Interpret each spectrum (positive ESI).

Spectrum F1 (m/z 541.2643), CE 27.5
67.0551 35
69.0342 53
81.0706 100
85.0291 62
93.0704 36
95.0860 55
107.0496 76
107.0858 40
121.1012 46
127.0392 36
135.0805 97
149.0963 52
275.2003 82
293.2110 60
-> Main product ions: 275.2003 C18H27O2+, 135.0805 C9H11O+, 107.0496 C7H7O+, 81.0706 C6H9+. Ion formula C27H41O11+; adduct and structure open. Likely class: Fatty Acyls.

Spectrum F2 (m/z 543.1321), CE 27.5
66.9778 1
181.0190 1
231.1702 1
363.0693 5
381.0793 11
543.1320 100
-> C21H28NaO15+; most likely C21H28O15 as [M+Na]+. No structure assigned.

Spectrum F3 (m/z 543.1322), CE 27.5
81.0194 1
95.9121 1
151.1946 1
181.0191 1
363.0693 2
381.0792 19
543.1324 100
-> C21H28NaO15+; most likely C21H28O15 as [M+Na]+. No structure assigned.

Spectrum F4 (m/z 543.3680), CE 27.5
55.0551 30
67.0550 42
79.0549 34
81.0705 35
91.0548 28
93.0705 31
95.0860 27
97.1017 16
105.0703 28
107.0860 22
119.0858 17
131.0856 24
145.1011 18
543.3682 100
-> Ion formula C33H51O6+; adduct and structure open.

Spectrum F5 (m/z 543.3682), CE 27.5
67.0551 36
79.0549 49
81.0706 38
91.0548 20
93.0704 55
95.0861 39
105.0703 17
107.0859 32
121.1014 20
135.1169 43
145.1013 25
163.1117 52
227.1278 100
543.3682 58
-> Fragments: 227.1278 C12H19O4+, 163.1117 C11H15O+, 93.0704 C7H9+, 79.0549 C6H7+. Ion formula C33H51O6+; adduct and structure open.

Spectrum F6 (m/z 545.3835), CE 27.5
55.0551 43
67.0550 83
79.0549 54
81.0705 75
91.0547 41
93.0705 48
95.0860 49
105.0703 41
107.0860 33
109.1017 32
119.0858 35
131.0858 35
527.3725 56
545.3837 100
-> Ion formula C33H53O6+; adduct and structure open.

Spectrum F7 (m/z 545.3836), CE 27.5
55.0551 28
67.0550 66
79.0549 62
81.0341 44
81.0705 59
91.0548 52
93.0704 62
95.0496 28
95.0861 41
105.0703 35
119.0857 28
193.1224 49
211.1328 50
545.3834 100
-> Fragments: 211.1328 C12H19O3+, 93.0704 C7H9+, 91.0548 C7H7+, 81.0705 C6H9+, 79.0549 C6H7+, 67.0550 C5H7+. Ion formula C33H53O6+; adduct and structure open.

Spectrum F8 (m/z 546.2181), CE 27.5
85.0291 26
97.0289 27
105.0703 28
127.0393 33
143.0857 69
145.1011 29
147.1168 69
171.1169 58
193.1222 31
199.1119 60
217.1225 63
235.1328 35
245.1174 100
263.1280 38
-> C24H36NO13+; most likely C24H32O13 as [M+NH4]+. No structure assigned. Likely class: Prenol lipids.

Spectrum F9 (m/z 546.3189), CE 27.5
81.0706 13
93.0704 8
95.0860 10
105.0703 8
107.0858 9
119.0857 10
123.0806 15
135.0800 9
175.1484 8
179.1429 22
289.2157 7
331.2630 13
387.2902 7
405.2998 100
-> Ion formula C27H49NO8P+; adduct and structure open. Likely class: Glycerophospholipids.

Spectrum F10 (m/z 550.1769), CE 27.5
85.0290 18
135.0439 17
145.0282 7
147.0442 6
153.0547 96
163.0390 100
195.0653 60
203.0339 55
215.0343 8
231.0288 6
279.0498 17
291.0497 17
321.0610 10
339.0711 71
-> Fragments: 339.0711 C15H15O9+, 163.0390 C9H7O3+, 153.0547 C8H9O3+. C22H32NO15+; most likely C22H28O15 as [M+NH4]+. No structure assigned.

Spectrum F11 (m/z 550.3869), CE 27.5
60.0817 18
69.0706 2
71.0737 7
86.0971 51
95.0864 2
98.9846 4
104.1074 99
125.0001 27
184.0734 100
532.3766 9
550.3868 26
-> Assigned ions: 532.3766 C28H55NO6P+, 184.0734 C5H15NO4P+, 125.0001 C2H6O4P+, 104.1074 C5H14NO+, 86.0971 C5H12N+, 60.0817 C3H10N+. Level 3: LPC 20:1 | C28H56NO7P | [M+H]+. Double-bond position and branching are not determined.

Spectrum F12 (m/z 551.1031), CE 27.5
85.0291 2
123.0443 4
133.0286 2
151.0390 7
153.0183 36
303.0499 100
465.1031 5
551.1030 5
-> Ion formula C24H23O15+; adduct and structure open. Likely class: Flavonoids.

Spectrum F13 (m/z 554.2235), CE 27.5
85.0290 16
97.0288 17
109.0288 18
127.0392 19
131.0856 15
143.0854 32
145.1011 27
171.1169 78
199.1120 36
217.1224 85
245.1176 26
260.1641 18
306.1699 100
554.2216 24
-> Fragment formulas: 306.1699 C17H24NO4+, 217.1224 C14H17O2+, 199.1120 C14H15O+, 171.1169 C13H15+, 145.1011 C11H13+, 143.0854 C11H11+. Ion formula C26H36NO12+; adduct and structure open. Likely class: Prenol lipids.

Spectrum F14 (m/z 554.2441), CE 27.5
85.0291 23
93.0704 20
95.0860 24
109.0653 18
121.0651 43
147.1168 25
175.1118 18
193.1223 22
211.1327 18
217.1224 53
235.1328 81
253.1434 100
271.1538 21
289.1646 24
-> C23H40NO14+; most likely C23H36O14 as [M+NH4]+. No structure assigned.

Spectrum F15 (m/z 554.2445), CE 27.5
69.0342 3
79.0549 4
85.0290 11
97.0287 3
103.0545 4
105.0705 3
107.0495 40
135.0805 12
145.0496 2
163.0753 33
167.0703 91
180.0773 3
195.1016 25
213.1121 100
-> C23H40NO14+; most likely C23H36O14 as [M+NH4]+. No structure assigned.

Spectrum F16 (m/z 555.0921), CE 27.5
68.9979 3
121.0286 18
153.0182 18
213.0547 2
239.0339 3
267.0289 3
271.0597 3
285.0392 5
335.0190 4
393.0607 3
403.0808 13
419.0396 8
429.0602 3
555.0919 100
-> C30H19O11+; most likely C30H18O11 as [M+H]+. No structure assigned. Likely class: Flavonoids.

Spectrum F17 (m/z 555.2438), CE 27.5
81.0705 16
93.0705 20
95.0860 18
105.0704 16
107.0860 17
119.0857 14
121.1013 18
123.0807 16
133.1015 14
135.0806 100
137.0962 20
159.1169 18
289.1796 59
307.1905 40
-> Ion formula probably C27H39O12+.

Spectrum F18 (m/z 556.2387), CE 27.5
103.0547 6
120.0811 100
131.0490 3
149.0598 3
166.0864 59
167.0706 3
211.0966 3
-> Formula only (level 4): ion C26H38NO12+; adduct uncertain.

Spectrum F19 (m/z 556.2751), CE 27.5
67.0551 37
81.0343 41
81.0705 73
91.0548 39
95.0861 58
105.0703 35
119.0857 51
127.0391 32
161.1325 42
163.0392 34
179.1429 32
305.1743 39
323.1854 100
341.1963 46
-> Ion formula C27H42NO11+; adduct and structure open.

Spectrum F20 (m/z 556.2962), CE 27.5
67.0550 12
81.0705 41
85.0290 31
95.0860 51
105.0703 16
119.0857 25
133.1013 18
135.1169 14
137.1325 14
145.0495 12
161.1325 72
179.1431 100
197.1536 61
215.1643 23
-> C24H46NO13+; most likely C24H42O13 as [M+NH4]+. No structure assigned. Likely class: Fatty Acyls.

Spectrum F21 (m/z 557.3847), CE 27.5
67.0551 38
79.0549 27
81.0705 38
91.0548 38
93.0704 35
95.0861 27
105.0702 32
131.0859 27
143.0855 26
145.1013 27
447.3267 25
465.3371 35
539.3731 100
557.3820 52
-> Ion formula C34H53O6+; adduct and structure open.

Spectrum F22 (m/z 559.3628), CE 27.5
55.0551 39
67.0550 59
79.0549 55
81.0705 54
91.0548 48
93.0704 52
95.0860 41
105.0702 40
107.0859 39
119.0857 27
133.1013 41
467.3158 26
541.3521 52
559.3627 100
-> Peaks explained: 81.0705 C6H9+, 79.0549 C6H7+, 67.0550 C5H7+. Ion formula C33H51O7+; adduct and structure open.

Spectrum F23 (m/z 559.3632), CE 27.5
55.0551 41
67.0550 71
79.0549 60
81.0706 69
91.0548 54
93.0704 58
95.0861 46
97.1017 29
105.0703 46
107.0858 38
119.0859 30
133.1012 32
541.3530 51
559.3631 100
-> Main product ions: 81.0706 C6H9+, 67.0550 C5H7+. Ion formula C33H51O7+; adduct and structure open.

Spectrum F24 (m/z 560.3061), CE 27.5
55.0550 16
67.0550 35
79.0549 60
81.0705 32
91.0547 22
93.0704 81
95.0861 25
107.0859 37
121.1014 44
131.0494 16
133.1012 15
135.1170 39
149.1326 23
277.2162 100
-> Assigned ions: 277.2162 C18H29O2+, 93.0704 C7H9+. C27H46NO11+; most likely C27H42O11 as [M+NH4]+. No structure assigned. Likely class: Fatty Acyls.

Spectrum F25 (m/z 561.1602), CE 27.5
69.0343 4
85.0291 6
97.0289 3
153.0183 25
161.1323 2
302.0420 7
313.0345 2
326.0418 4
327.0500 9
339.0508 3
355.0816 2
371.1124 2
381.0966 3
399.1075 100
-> C27H29O13+; most likely C27H28O13 as [M+H]+. No structure assigned.

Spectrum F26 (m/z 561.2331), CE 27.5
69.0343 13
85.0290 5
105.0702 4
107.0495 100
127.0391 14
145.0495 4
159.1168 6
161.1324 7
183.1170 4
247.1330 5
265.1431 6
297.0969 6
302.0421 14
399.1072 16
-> Assigned ions: 399.1072 C21H19O8+, 127.0391 C6H7O3+, 107.0495 C7H7O+. C29H37O11+; most likely C29H36O11 as [M+H]+. No structure assigned.

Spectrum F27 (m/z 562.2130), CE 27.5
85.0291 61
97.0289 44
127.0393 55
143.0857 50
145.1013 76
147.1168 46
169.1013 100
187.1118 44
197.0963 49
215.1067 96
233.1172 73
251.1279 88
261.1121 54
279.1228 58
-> Ion formula probably C24H36NO14+.

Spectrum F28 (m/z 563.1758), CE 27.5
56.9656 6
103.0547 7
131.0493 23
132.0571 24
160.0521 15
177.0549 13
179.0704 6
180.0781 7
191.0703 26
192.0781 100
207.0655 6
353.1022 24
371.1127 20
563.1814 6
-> C27H31O13+; most likely C27H30O13 as [M+H]+. No structure assigned.

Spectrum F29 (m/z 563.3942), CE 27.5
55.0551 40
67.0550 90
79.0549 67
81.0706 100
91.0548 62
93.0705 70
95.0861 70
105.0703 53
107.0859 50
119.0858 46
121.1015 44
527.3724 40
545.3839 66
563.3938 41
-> Ion formula C33H55O7+; adduct and structure open.

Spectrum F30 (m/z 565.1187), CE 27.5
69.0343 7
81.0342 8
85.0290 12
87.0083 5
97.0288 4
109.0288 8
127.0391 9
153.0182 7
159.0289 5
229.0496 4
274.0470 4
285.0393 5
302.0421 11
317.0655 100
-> Main product ions: 317.0655 C16H13O7+, 127.0391 C6H7O3+, 85.0290 C4H5O2+, 81.0342 C5H5O+. [M+H]+ of C25H24O15: Isorhamnetin 3-(6''-malonylglucoside), COc1cc(-c2oc3cc(O)cc(O)c3c(=O)c2OC2OC(COC(=O)CC(=O)O)C(O)C(O)C2O)ccc1O, or an isomer much like it. Likely class: Flavonoids.
Possible structures for C25H24O15 [M+H]+ (probability): Isorhamnetin 3-(6''-malonylglucoside), COc1cc(-c2oc3cc(O)cc(O)c3c(=O)c2OC2OC(COC(=O)CC(=O)O)C(O)C(O)C2O)ccc1O, p=0.48 | something else, p=0.52

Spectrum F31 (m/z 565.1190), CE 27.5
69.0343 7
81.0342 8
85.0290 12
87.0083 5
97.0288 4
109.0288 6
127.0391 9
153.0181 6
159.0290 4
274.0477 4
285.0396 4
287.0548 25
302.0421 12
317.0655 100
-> Assigned ions: 317.0655 C16H13O7+, 287.0548 C15H11O6+. [M+H]+ of C25H24O15: Isorhamnetin 3-(6''-malonylglucoside), COc1cc(-c2oc3cc(O)cc(O)c3c(=O)c2OC2OC(COC(=O)CC(=O)O)C(O)C(O)C2O)ccc1O, or an isomer much like it. Likely class: Flavonoids.
Possible structures for C25H24O15 [M+H]+ (probability): Isorhamnetin 3-(6''-malonylglucoside), COc1cc(-c2oc3cc(O)cc(O)c3c(=O)c2OC2OC(COC(=O)CC(=O)O)C(O)C(O)C2O)ccc1O, p=0.48 | something else, p=0.52

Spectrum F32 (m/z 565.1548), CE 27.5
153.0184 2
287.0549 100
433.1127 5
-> C26H29O14+; most likely C26H28O14 as [M+H]+. No structure assigned. Likely class: Flavonoids.

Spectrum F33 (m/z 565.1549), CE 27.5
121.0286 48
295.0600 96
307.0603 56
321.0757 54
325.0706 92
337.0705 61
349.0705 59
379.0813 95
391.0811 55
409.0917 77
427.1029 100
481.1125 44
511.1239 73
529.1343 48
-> Fragment formulas: 511.1239 C26H23O11+, 427.1029 C22H19O9+, 325.0706 C18H13O6+, 295.0600 C17H11O5+. Neutral formula C26H28O14 ([M+H]+); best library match Isoschaftoside, SMILES O=c1cc(-c2ccc(O)cc2)oc2c(C3OC(CO)C(O)C(O)C3O)c(O)c(C3OCC(O)C(O)C3O)c(O)c12.

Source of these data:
Study organism: Taraxacum mongolicum
Acquired on: Q Exactive
Data set: Reference metabolome of Taraxacum mongolicum, several tissues, redundant spectra removed
